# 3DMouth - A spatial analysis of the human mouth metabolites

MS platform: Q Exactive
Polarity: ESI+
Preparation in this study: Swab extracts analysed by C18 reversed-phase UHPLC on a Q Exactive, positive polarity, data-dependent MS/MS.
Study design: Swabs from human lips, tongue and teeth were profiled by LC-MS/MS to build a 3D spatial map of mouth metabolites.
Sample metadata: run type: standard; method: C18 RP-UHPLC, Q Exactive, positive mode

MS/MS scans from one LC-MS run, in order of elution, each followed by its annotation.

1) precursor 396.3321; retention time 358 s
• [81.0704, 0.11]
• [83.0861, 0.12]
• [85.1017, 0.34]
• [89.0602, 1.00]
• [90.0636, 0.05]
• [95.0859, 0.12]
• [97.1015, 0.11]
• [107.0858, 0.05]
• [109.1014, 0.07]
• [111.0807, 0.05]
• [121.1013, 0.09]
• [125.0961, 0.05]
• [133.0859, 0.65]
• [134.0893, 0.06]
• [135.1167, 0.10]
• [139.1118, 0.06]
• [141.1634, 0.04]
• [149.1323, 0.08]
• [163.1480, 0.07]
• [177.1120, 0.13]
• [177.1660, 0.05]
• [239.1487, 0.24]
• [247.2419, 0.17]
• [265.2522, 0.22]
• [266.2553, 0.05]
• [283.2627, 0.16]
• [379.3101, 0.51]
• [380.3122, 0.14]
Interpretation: Ion C20H46NO6+, likely [M+NH4]+ of C20H42O6; structure open. Likely class: Organooxygen compounds.
Possible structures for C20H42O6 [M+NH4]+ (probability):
2-[2-[2-[2-(2-decoxyethoxy)ethoxy]ethoxy]ethoxy]ethanol, CCCCCCCCCCOCCOCCOCCOCCOCCO 42%
CCCCCCC(C)CCOCCOCCOCCOCCOCCO 3%
not listed 55%
Assigned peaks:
81.0704 = C6H9+
83.0861 = C6H11+
85.1017 = C6H13+
89.0602 = C4H9O2+
95.0859 = C7H11+
97.1015 = C7H13+
107.0858 = C8H11+
109.1014 = C8H13+
111.0807 = C7H11O+
121.1013 = C9H13+
125.0961 = C8H13O+
133.0859 = C6H13O3+
135.1167 = C10H15+
139.1118 = C9H15O+
141.1634 = C10H21+
149.1323 = C11H17+
163.1480 = C12H19+
177.1120 = C8H17O4+
239.1487 = C10H23O6+
247.2419 = C18H31+
265.2522 = C18H33O+
283.2627 = C18H35O2+

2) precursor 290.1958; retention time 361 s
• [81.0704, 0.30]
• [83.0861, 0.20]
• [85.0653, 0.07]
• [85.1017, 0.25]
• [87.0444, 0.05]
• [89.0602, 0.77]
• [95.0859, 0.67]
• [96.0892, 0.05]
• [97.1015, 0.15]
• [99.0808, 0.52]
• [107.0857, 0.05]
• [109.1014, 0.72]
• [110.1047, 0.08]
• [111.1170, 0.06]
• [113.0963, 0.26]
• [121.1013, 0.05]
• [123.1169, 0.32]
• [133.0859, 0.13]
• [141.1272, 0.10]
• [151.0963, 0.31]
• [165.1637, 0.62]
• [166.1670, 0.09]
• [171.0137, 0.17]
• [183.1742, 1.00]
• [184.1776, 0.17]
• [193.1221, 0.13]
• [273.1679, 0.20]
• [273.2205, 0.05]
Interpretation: Ion formula C14H28NO5+; adduct and structure open.
Assigned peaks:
81.0704 = C6H9+
83.0861 = C6H11+
85.0653 = C5H9O+
85.1017 = C6H13+
87.0444 = C4H7O2+
89.0602 = C4H9O2+
95.0859 = C7H11+
97.1015 = C7H13+
99.0808 = C6H11O+
107.0857 = C8H11+
109.1014 = C8H13+
111.1170 = C8H15+
113.0963 = C7H13O+
121.1013 = C9H13+
133.0859 = C6H13O3+
141.1272 = C9H17O+
151.0963 = C6H15O4+
165.1637 = C12H21+
183.1742 = C12H23O+
193.1221 = C12H17O2+ loss of C2H11NO3

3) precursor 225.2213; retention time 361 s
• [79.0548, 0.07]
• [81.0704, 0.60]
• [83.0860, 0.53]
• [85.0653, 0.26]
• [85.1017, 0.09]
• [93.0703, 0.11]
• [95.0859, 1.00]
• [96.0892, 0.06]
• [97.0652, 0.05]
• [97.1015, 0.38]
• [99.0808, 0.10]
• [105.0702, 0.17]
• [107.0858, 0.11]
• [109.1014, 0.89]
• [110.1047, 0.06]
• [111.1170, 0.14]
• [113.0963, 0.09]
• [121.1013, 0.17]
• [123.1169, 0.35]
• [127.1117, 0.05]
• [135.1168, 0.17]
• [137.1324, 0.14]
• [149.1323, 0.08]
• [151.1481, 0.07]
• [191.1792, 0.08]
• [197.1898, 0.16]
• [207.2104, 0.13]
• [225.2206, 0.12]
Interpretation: Ion formula C15H29O+; adduct and structure open.
Assigned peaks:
79.0548 = C6H7+
81.0704 = C6H9+
83.0860 = C6H11+
85.0653 = C5H9O+
85.1017 = C6H13+
93.0703 = C7H9+
95.0859 = C7H11+
97.0652 = C6H9O+
97.1015 = C7H13+
99.0808 = C6H11O+
107.0858 = C8H11+
109.1014 = C8H13+
111.1170 = C8H15+
113.0963 = C7H13O+
121.1013 = C9H13+
127.1117 = C8H15O+ loss of C7H14
137.1324 = C10H17+ loss of C5H12O
151.1481 = C11H19+ loss of C4H10O
191.1792 = C14H23+ loss of CH6O
197.1898 = C13H25O+ loss of C2H4
207.2104 = C15H27+ loss of H2O
225.2206 = C15H29O+ (precursor)

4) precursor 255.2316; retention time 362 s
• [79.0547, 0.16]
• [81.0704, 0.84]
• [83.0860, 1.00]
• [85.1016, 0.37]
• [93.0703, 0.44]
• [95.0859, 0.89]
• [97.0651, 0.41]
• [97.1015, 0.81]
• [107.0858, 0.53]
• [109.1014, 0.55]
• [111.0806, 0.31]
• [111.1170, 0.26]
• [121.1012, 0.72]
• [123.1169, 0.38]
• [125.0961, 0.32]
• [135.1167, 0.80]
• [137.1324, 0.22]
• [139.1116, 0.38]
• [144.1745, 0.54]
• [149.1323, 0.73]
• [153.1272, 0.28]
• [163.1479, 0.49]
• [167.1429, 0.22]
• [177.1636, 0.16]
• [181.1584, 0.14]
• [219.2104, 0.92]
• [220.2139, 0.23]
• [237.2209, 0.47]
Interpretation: Ion formula C16H31O2+; adduct and structure open. Likely class: Fatty Acyls.
Assigned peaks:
79.0547 = C6H7+
81.0704 = C6H9+
83.0860 = C6H11+
85.1016 = C6H13+
93.0703 = C7H9+
95.0859 = C7H11+
97.0651 = C6H9O+
97.1015 = C7H13+
107.0858 = C8H11+
109.1014 = C8H13+
111.0806 = C7H11O+
111.1170 = C8H15+
121.1012 = C9H13+
125.0961 = C8H13O+
135.1167 = C10H15+
137.1324 = C10H17+
139.1116 = C9H15O+
153.1272 = C10H17O+
167.1429 = C11H19O+ loss of C5H12O
177.1636 = C13H21+ loss of C3H10O2
181.1584 = C12H21O+ loss of C4H10O
219.2104 = C16H27+ loss of 2 H2O
237.2209 = C16H29O+ loss of H2O

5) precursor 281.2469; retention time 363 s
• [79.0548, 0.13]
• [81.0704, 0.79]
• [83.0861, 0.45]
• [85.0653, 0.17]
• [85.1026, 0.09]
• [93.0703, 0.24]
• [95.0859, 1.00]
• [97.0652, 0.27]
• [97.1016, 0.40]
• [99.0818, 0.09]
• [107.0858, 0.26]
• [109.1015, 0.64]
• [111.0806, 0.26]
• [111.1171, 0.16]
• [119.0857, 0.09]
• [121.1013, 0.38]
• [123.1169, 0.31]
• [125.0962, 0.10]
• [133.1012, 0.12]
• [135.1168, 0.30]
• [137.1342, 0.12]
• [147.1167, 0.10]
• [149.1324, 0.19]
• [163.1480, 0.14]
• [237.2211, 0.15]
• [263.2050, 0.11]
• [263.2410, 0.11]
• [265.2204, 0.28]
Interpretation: Tentative: FA 18:2 (C18H32O2, [M+H]+). Belongs to fatty acid.
Assigned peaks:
79.0548 = C6H7+
81.0704 = C6H9+
83.0861 = C6H11+
85.0653 = C5H9O+
93.0703 = C7H9+
95.0859 = C7H11+
97.0652 = C6H9O+
97.1016 = C7H13+
107.0858 = C8H11+
109.1015 = C8H13+
111.0806 = C7H11O+
111.1171 = C8H15+
119.0857 = C9H11+
121.1013 = C9H13+
125.0962 = C8H13O+
133.1012 = C10H13+
135.1168 = C10H15+
147.1167 = C11H15+
149.1324 = C11H17+
163.1480 = C12H19+

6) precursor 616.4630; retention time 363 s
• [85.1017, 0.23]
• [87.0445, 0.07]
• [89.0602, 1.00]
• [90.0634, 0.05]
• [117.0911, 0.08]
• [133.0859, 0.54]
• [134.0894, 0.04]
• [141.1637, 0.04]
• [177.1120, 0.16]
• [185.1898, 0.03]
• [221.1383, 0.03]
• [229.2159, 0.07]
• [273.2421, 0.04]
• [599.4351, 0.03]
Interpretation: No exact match. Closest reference: Polidocanol, CCCCCCCCCCCCOCCOCCOCCOCCOCCOCCOCCOCCOCCO ([M+NH4]+ 600.4681), shifted by +15.9949 (+O). Formula C30H62O11, [M+NH4]+. Reads as an extra oxygen (hydroxylated or oxidized form). The link is tentative.
Assigned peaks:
85.1017 = C6H13+
87.0445 = C4H7O2+
89.0602 = C4H9O2+
117.0911 = C6H13O2+
133.0859 = C6H13O3+
177.1120 = C8H17O4+
185.1898 = C12H25O+
221.1383 = C10H21O5+
229.2159 = C14H29O2+
273.2421 = C16H33O3+
599.4351 = C30H63O11+ loss of NH3

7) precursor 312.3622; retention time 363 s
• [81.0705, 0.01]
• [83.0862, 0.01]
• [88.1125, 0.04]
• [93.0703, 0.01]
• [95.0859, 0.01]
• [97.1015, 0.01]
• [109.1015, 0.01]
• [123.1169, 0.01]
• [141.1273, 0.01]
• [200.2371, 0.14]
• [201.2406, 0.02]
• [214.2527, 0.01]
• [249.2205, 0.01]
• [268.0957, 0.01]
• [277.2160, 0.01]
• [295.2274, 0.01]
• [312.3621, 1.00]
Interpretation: Ion formula C21H46N+; adduct and structure open. Likely class: Organonitrogen compounds.
Assigned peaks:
83.0862 = C6H11+
88.1125 = C5H14N+
97.1015 = C7H13+
200.2371 = C13H30N+
214.2527 = C14H32N+ loss of C7H14
312.3621 = C21H46N+ (precursor)

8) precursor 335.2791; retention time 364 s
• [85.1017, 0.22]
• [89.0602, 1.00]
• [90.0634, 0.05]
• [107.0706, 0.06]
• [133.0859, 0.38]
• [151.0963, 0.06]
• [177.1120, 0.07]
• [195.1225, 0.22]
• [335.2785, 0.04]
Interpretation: Ion formula C18H39O5+; adduct and structure open. Likely class: Organooxygen compounds.
Assigned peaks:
85.1017 = C6H13+
107.0706 = C4H11O3+
151.0963 = C6H15O4+
195.1225 = C8H19O5+
335.2785 = C18H39O5+ (precursor)

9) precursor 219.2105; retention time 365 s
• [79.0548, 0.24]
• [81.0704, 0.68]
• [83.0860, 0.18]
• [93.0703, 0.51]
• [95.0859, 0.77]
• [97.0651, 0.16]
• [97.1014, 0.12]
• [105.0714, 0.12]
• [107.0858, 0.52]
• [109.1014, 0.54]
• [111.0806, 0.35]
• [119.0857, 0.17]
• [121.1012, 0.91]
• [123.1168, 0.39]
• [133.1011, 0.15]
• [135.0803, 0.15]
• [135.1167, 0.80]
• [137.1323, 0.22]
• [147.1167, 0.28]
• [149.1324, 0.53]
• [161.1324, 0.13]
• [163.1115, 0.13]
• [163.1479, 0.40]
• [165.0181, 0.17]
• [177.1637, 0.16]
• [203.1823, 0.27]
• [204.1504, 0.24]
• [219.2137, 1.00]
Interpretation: Ion formula C16H27+; adduct and structure open.
Assigned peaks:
79.0548 = C6H7+
81.0704 = C6H9+
83.0860 = C6H11+
93.0703 = C7H9+
95.0859 = C7H11+
97.1014 = C7H13+
107.0858 = C8H11+
109.1014 = C8H13+
119.0857 = C9H11+
121.1012 = C9H13+ loss of C7H14
133.1011 = C10H13+ loss of C6H14
135.1167 = C10H15+ loss of C6H12
137.1323 = C10H17+ loss of C6H10
147.1167 = C11H15+ loss of C5H12
149.1324 = C11H17+ loss of C5H10
161.1324 = C12H17+ loss of C4H10
163.1479 = C12H19+ loss of C4H8
177.1637 = C13H21+ loss of C3H6
219.2137 = C16H27+ (precursor)

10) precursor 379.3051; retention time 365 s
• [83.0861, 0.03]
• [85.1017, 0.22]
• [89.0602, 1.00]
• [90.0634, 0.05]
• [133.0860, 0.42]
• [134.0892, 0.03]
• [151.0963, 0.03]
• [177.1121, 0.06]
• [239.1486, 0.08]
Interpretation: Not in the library, but it fragments like Laureth-5 (CCCCCCCCCCCCOCCOCCOCCOCCOCCO) offset by -28.0313 = -C2H4. That gives C20H42O6 ([M+H]+). Likely change: C2H4 fewer (chain two carbons shorter). The formula is firmer than the structure.
Assigned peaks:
83.0861 = C6H11+
85.1017 = C6H13+
89.0602 = C4H9O2+
133.0860 = C6H13O3+
151.0963 = C6H15O4+
177.1121 = C8H17O4+
239.1486 = C10H23O6+

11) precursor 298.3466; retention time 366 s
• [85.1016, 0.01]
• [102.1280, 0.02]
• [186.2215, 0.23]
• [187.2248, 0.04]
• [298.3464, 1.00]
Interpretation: Ion formula C20H44N+; adduct and structure open. Likely class: Organonitrogen compounds.
Assigned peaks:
102.1280 = C6H16N+
186.2215 = C12H28N+
298.3464 = C20H44N+ (precursor)

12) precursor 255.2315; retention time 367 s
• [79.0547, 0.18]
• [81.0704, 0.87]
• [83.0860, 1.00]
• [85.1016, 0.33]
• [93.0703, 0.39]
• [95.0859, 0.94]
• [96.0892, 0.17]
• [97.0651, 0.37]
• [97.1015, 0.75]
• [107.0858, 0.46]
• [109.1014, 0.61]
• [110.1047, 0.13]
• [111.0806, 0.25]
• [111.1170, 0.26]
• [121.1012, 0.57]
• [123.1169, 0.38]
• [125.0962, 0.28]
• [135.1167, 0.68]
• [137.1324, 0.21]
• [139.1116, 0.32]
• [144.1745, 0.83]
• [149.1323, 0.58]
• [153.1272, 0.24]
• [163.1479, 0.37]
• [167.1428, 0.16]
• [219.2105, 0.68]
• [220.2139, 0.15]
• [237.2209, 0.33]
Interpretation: Ion formula C16H31O2+; adduct and structure open. Likely class: Fatty Acyls.
Assigned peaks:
79.0547 = C6H7+
81.0704 = C6H9+
83.0860 = C6H11+
85.1016 = C6H13+
93.0703 = C7H9+
95.0859 = C7H11+
97.0651 = C6H9O+
97.1015 = C7H13+
107.0858 = C8H11+
109.1014 = C8H13+
111.0806 = C7H11O+
111.1170 = C8H15+
121.1012 = C9H13+
125.0962 = C8H13O+
135.1167 = C10H15+
137.1324 = C10H17+
139.1116 = C9H15O+
153.1272 = C10H17O+
167.1428 = C11H19O+ loss of C5H12O
219.2105 = C16H27+ loss of 2 H2O
237.2209 = C16H29O+ loss of H2O

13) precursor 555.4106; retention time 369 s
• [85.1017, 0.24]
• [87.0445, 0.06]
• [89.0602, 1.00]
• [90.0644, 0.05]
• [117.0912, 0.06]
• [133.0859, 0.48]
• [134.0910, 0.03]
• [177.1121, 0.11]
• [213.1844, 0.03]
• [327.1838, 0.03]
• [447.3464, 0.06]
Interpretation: Ion C28H59O10+, likely [M+H]+ of C28H58O10; structure open. Likely class: Organooxygen compounds.
Possible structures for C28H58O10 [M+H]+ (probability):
CCCCCCCCCCOCCOCCOCCOCCOCCOCCOCCOCCOCCO 47%
CC(C)CCCCCCCOCCOCCOCCOCCOCCOCCOCCOCCOCCO 5%
CCCCCCC(CCC)OCCOCCOCCOCCOCCOCCOCCOCCOCCO 3%
not listed 45%
Assigned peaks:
85.1017 = C6H13+
87.0445 = C4H7O2+
89.0602 = C4H9O2+
117.0912 = C6H13O2+
133.0859 = C6H13O3+
177.1121 = C8H17O4+

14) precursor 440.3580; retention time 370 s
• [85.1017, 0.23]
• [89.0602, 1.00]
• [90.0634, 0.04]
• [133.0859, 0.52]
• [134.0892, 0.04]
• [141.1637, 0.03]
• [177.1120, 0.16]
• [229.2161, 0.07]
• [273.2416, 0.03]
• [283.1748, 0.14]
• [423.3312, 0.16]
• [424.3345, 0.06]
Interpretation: Ion C22H50NO7+, likely [M+NH4]+ of C22H46O7; structure open. Likely class: Organooxygen compounds.
Possible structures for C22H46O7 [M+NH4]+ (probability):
CCCCCCCCCCOCCOCCOCCOCCOCCOCCO 45%
CC(C)CCCCCCCOCCOCCOCCOCCOCCOCCO 6%
not listed 49%
Assigned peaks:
85.1017 = C6H13+
89.0602 = C4H9O2+
133.0859 = C6H13O3+
177.1120 = C8H17O4+
229.2161 = C14H29O2+
283.1748 = C12H27O7+
423.3312 = C22H47O7+ loss of NH3

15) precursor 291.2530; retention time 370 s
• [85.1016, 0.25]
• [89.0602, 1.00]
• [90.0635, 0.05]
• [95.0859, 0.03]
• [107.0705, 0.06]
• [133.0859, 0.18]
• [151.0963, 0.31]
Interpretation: Ion C16H35O4+, likely [M+H]+ of C16H34O4; structure open. Likely class: Organooxygen compounds.
Possible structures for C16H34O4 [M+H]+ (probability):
2-[2-(2-decoxyethoxy)ethoxy]ethanol, CCCCCCCCCCOCCOCCOCCO 30%
2-[2-[2-(8-methylnonoxy)ethoxy]ethoxy]ethanol, CC(C)CCCCCCCOCCOCCOCCO 16%
2-[2-[2-(7-methylnonoxy)ethoxy]ethoxy]ethanol, CCC(C)CCCCCCOCCOCCOCCO 6%
2-[2-[2-(3-methylnonoxy)ethoxy]ethoxy]ethanol, CCCCCCC(C)CCOCCOCCOCCO 6%
not listed 42%
Assigned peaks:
85.1016 = C6H13+
107.0705 = C4H11O3+
151.0963 = C6H15O4+

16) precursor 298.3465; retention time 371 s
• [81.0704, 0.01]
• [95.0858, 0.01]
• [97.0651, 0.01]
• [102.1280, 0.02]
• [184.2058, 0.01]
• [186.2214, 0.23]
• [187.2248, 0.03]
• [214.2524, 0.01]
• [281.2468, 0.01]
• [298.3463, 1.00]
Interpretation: Ion formula C20H44N+; adduct and structure open. Likely class: Organonitrogen compounds.
Assigned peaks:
102.1280 = C6H16N+
186.2214 = C12H28N+
298.3463 = C20H44N+ (precursor)

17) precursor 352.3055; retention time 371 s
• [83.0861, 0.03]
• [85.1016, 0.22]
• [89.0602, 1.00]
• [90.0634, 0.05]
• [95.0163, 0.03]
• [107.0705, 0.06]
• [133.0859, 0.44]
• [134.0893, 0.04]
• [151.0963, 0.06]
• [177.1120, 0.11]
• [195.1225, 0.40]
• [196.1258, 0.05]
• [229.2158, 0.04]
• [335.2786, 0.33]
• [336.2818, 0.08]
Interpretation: Ion C18H42NO5+, likely [M+NH4]+ of C18H38O5; structure open. Likely class: Organooxygen compounds.
Possible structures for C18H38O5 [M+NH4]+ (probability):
2-[2-[2-(2-decoxyethoxy)ethoxy]ethoxy]ethanol, CCCCCCCCCCOCCOCCOCCOCCO 37%
2-[2-[2-[2-(8-methylnonoxy)ethoxy]ethoxy]ethoxy]ethanol, CC(C)CCCCCCCOCCOCCOCCOCCO 5%
not listed 58%
Assigned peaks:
85.1016 = C6H13+
107.0705 = C4H11O3+
151.0963 = C6H15O4+
195.1225 = C8H19O5+
335.2786 = C18H39O5+ loss of NH3

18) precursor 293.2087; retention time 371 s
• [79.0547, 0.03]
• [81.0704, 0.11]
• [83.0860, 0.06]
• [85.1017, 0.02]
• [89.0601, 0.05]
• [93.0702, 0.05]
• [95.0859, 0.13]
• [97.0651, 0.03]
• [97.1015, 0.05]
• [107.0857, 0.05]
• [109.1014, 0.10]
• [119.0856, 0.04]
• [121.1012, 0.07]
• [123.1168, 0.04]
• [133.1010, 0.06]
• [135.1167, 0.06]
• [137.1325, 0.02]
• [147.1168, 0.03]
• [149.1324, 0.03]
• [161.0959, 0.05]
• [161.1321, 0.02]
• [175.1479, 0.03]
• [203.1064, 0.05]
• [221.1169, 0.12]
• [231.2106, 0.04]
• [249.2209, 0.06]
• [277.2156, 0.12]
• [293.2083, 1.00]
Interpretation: Ion formula C16H30NaO3+; adduct and structure open. This ion alone may not settle the call.
Assigned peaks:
79.0547 = C6H7+
81.0704 = C6H9+
83.0860 = C6H11+
85.1017 = C6H13+
93.0702 = C7H9+
95.0859 = C7H11+
97.0651 = C6H9O+
97.1015 = C7H13+
107.0857 = C8H11+
109.1014 = C8H13+
119.0856 = C9H11+
121.1012 = C9H13+
133.1010 = C10H13+
135.1167 = C10H15+
137.1325 = C10H17+
147.1168 = C11H15+
149.1324 = C11H17+
161.1321 = C12H17+
175.1479 = C13H19+
293.2083 = C16H30NaO3+ (precursor)

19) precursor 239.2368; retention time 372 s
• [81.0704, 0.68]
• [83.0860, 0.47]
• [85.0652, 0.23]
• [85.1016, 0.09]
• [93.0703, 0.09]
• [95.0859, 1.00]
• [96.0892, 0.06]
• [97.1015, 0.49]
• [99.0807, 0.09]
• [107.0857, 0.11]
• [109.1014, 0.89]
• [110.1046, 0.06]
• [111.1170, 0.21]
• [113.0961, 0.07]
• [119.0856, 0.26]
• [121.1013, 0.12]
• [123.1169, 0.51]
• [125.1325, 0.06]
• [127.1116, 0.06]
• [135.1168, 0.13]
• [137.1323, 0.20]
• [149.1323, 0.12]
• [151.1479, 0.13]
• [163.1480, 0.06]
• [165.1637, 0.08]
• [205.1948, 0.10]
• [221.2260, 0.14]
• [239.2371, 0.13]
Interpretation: Ion formula C16H31O+; adduct and structure open. Likely class: Fatty Acyls.
Assigned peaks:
81.0704 = C6H9+
83.0860 = C6H11+
85.0652 = C5H9O+
85.1016 = C6H13+
93.0703 = C7H9+
95.0859 = C7H11+
97.1015 = C7H13+
99.0807 = C6H11O+
107.0857 = C8H11+
109.1014 = C8H13+
111.1170 = C8H15+
113.0961 = C7H13O+
121.1013 = C9H13+
125.1325 = C9H17+
127.1116 = C8H15O+
137.1323 = C10H17+
151.1479 = C11H19+ loss of C5H12O
165.1637 = C12H21+ loss of C4H10O
205.1948 = C15H25+ loss of CH6O
221.2260 = C16H29+ loss of H2O
239.2371 = C16H31O+ (precursor)

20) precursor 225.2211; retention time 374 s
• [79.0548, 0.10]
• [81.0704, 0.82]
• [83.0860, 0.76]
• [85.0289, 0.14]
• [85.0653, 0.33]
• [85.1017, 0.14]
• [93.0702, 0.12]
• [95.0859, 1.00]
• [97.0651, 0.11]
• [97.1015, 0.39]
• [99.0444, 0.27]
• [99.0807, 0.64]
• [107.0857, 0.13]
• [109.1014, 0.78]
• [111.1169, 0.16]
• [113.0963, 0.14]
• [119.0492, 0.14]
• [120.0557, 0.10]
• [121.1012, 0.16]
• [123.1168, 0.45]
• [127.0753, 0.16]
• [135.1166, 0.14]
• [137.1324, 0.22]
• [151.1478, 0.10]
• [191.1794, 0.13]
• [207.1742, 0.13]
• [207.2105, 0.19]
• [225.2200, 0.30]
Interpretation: Ion formula C15H29O+; adduct and structure open.
Assigned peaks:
79.0548 = C6H7+
81.0704 = C6H9+
83.0860 = C6H11+
85.0653 = C5H9O+
85.1017 = C6H13+
93.0702 = C7H9+
95.0859 = C7H11+
97.0651 = C6H9O+
97.1015 = C7H13+
99.0807 = C6H11O+
107.0857 = C8H11+
109.1014 = C8H13+
111.1169 = C8H15+
113.0963 = C7H13O+
121.1012 = C9H13+
137.1324 = C10H17+ loss of C5H12O
151.1478 = C11H19+ loss of C4H10O
191.1794 = C14H23+ loss of CH6O
207.2105 = C15H27+ loss of H2O
225.2200 = C15H29O+ (precursor)

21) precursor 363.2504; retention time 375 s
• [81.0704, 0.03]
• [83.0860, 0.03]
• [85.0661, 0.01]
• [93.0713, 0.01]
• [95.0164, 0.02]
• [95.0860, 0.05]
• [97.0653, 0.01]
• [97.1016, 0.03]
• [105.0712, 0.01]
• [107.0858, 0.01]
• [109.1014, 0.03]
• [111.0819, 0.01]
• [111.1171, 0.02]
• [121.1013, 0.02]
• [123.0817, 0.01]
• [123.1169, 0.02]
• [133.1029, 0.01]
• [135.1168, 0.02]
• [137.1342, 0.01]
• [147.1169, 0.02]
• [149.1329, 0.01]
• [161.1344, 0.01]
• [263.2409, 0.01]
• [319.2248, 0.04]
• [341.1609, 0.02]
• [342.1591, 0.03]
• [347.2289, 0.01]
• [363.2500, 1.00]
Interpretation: Ion C20H36NaO4+, likely [M+Na]+ of C20H36O4; structure open.
Assigned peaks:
81.0704 = C6H9+
83.0860 = C6H11+
95.0860 = C7H11+
97.0653 = C6H9O+
97.1016 = C7H13+
107.0858 = C8H11+
109.1014 = C8H13+
111.1171 = C8H15+
121.1013 = C9H13+
135.1168 = C10H15+
147.1169 = C11H15+
149.1329 = C11H17+
319.2248 = C18H32NaO3+ loss of C2H4O
363.2500 = C20H36NaO4+ (precursor)

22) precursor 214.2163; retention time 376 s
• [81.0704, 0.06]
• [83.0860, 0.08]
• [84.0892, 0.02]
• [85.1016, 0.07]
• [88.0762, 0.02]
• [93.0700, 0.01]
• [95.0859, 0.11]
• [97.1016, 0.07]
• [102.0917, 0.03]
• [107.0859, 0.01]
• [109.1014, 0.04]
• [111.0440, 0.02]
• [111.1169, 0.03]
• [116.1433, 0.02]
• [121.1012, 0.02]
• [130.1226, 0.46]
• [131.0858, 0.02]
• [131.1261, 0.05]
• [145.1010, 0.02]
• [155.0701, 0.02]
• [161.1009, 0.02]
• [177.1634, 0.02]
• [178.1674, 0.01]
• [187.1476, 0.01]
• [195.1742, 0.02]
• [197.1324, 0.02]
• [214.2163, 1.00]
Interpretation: Ion C13H28NO+, likely [M+H]+ of C13H27NO; structure open.
Assigned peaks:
81.0704 = C6H9+
83.0860 = C6H11+
85.1016 = C6H13+
88.0762 = C4H10NO+
95.0859 = C7H11+
97.1016 = C7H13+
102.0917 = C5H12NO+
109.1014 = C8H13+
111.1169 = C8H15+
116.1433 = C7H18N+ loss of C6H10O
130.1226 = C7H16NO+ loss of C6H12
214.2163 = C13H28NO+ (precursor)
